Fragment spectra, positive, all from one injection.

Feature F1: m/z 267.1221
# high
249.1119 [C14H17O4+ (H2O lost)]
# mid
250.1152 231.1015 [C14H15O3+ (2 H2O lost)] 219.1015 [C13H15O3+ (CH4O2 lost)] 204.0780 189.0909 [C12H13O2+ (C2H6O3 lost)] 187.0752 [C12H11O2+ (C2H8O3 lost)] 161.0961 [C11H13O+ (C3H6O4 lost)] 159.0804 [C11H11O+ (C3H8O4 lost)] 131.0854 [C10H11+ (C4H8O5 lost)] 129.0699 [C10H9+ (C4H10O5 lost)]
# low
221.1171 171.0803 157.0648 [C11H9O+ (C3H10O4 lost)]
ID: C14H19O5+; most likely C14H18O5 as [M+H]+. No structure assigned. Observed at 2.5 min.

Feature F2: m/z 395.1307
# high
395.1312 [C17H24NaO9+ precursor]
# mid
233.0784 [C11H14NaO4+ (C6H10O5 lost)] 185.0418 [C6H10NaO5+] 153.0545 [C8H9O3+]
# low
378.2637 360.2543 342.2423 258.2060 199.1689 199.1326 [C11H19O3+ (C6H5NaO6 lost)] 181.1223 [C11H17O2+] 167.0704 [C9H11O3+] 149.0592 [C9H9O2+] 58.0657
ID: C17H24NaO9+; most likely C17H24O9 as [M+Na]+. No structure assigned. Observed at 2.4 min.
Ranked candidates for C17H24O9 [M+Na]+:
- 0.10 Syringin, COc1cc(C=CCO)cc(OC)c1OC1OC(CO)C(O)C(O)C1O
- 0.90 not listed

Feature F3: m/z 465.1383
# high
257.0807 [C15H13O4+]
# mid
465.1354 [C22H25O11+ precursor] 317.0853 285.0755 [C16H13O5+ (C6H12O6 lost)] 258.0838 229.0858 [C14H13O3+] 163.0391 [C9H7O3+] 107.0489 [C7H7O+] 85.0285 [C4H5O2+]
# low
303.0855 [C16H15O6+ (C6H10O5 lost)] 286.0789 230.0890 137.0596 97.0283 [C5H5O2+]
ID: Level 3: related to the [M+H]+ ion of Hovetrichoside C, O=C1c2c(OC3OC(CO)C(O)C(O)C3O)cc(O)cc2OC1(O)Cc1ccc(O)cc1, with +CH2 (+14.0157 Da). Formula C22H24O11, [M+H]+. Reads as one more CH2 (methylated form or homolog). The scaffold is a hypothesis. Observed at 2.4 min.

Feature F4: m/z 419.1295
# high
419.1310 [C19H24NaO9+ precursor] 192.0392 [C8H9NaO4+•]
# mid
330.1089 193.0431 177.0163 [C7H6NaO4+] 167.0704 [C9H11O3+]
# low
383.1479 315.0865 205.0470 203.0685 161.0598 127.0390 107.0489 85.0284
ID: C19H24NaO9+; most likely C19H24O9 as [M+Na]+. No structure assigned. Observed at 2.4 min.
Ranked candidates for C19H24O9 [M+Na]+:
- 0.21 COc1cc(C(O)C(CO)Oc2c(OC)cc(O)cc2OC)cc(OC)c1O (in silico)
- 0.79 not listed

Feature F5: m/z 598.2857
# high
249.1119 [C14H17O4+]
# mid
250.1153 205.0471
# low
492.4062 341.0999 267.1223 [C14H19O5+] 251.1277 [C14H19O4+] 233.1167 [C14H17O3+] 219.1015 219.0633 189.0907 187.0754 167.0703 159.0803
ID: C29H44NO12+; most likely C29H40O12 as [M+NH4]+. No structure assigned. Observed at 2.5 min.

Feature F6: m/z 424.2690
# high
424.2696 [C23H38NO6+ precursor]
# mid
406.2591 [C23H36NO5+ (H2O lost)] 346.2379 [C21H32NO3+ (C2H6O3 lost)] 328.2270 [C21H30NO2+ (C2H8O4 lost)] 310.2163 [C21H28NO+ (C2H10O5 lost)] 226.1802 [C13H24NO2+ (C10H14O4 lost)] 208.1694 [C13H22NO+] 194.1539 [C12H20NO+] 167.0704 [C9H11O3+] 121.0648 [C8H9O+] 107.0491 [C7H7O+] 105.0700 [C8H9+] 94.0652 [C6H8N+] 91.0542 [C7H7+]
ID: Ion formula C23H38NO6+; adduct and structure open. Observed at 2.4 min.

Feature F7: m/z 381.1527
# high
249.1120 [C14H17O4+ (C5H8O4 lost)] 233.1172 [C14H17O3+ (C5H8O5 lost)] 201.0910 [C13H13O2+ (C6H12O6 lost)] 73.0287 [C3H5O2+]
# mid
250.1158 234.1209 208.0683 207.0652 [C11H11O4+ (C8H14O4 lost)] 182.0529 181.0494 [C9H9O4+] 173.0960 [C12H13O+] 145.0648 [C10H9O+] 115.0389 [C5H7O3+] 57.0340 [C3H5O+]
ID: Ion formula C19H25O8+; adduct and structure open. Observed at 2.5 min.

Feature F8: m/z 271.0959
# high
271.0960 [C16H15O4+ precursor] 211.0754 [C14H11O2+ (C2H4O2 lost)] 183.0805 [C13H11O+ (C3H4O3 lost)] 165.0699 [C13H9+ (C3H6O4 lost)]
# mid
239.0702 [C15H11O3+ (CH4O lost)] 221.0597 [C15H9O2+ (CH6O2 lost)] 212.0796 193.0639 [C14H9O+ (C2H6O3 lost)] 155.0855 [C12H11+ (C4H4O4 lost)] 153.0698 [C12H9+ (C4H6O4 lost)] 149.0600 [C9H9O2+ (C7H6O2 lost)] 137.0598 [C8H9O2+ (C8H6O2 lost)] 119.0491 [C8H7O+ (C8H8O3 lost)] 91.0542 [C7H7+ (C9H8O4 lost)]
ID: Ion formula C16H15O4+; adduct and structure open. Class: Stilbenes. Observed at 2.4 min.

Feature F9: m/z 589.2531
# high
263.1275 [C15H19O4+] 245.1172 [C15H17O3+] 233.1171 [C14H17O3+] 215.1068 [C14H15O2+] 211.0965 [C11H15O4+] 193.0859 [C11H13O3+] 187.1117 [C13H15O+] 135.0804 [C9H11O+]
# mid
264.1312 234.1209 212.0997 203.1063 [C13H15O2+] 163.0753 [C10H11O2+] 137.0596 [C8H9O2+]
ID: C27H41O14+; most likely C27H40O14 as [M+H]+. No structure assigned. Class: Prenol lipids. Observed at 2.4 min.

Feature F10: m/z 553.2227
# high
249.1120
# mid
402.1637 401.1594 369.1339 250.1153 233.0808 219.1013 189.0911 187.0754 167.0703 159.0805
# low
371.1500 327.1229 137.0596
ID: No annotation. Observed at 2.5 min.

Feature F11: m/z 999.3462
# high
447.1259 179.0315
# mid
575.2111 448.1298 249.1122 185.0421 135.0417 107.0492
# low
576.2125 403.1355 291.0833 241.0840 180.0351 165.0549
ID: Not annotated. Observed at 2.5 min.

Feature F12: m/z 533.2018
# high
217.0861 [C13H13O3+] 167.0703 [C9H11O3+]
# mid
385.1655 [C22H25O6+ (C5H8O5 lost)] 383.1497 [C22H23O6+ (C5H10O5 lost)] 231.1015 [C14H15O3+] 215.0703 [C13H11O3+] 199.0753 [C13H11O2+] 181.0859 [C10H13O3+] 168.0737 140.0683 107.0492 [C7H7O+] 73.0286 [C3H5O2+]
# low
218.0891 57.0341 [C3H5O+]
ID: Ion formula C27H33O11+; adduct and structure open. Observed at 2.4 min.

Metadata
Organism or sample type: Mus musculus
MS platform: Q Exactive
Study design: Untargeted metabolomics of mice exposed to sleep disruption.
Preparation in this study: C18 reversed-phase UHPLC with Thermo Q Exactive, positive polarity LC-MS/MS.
Sample metadata: strain: C57BL/6N; method: C18 reversed-phase UHPLC, positive mode, Q Exactive; treatment: sleep disruption (group not specified)
Title: ONR MouseStudy
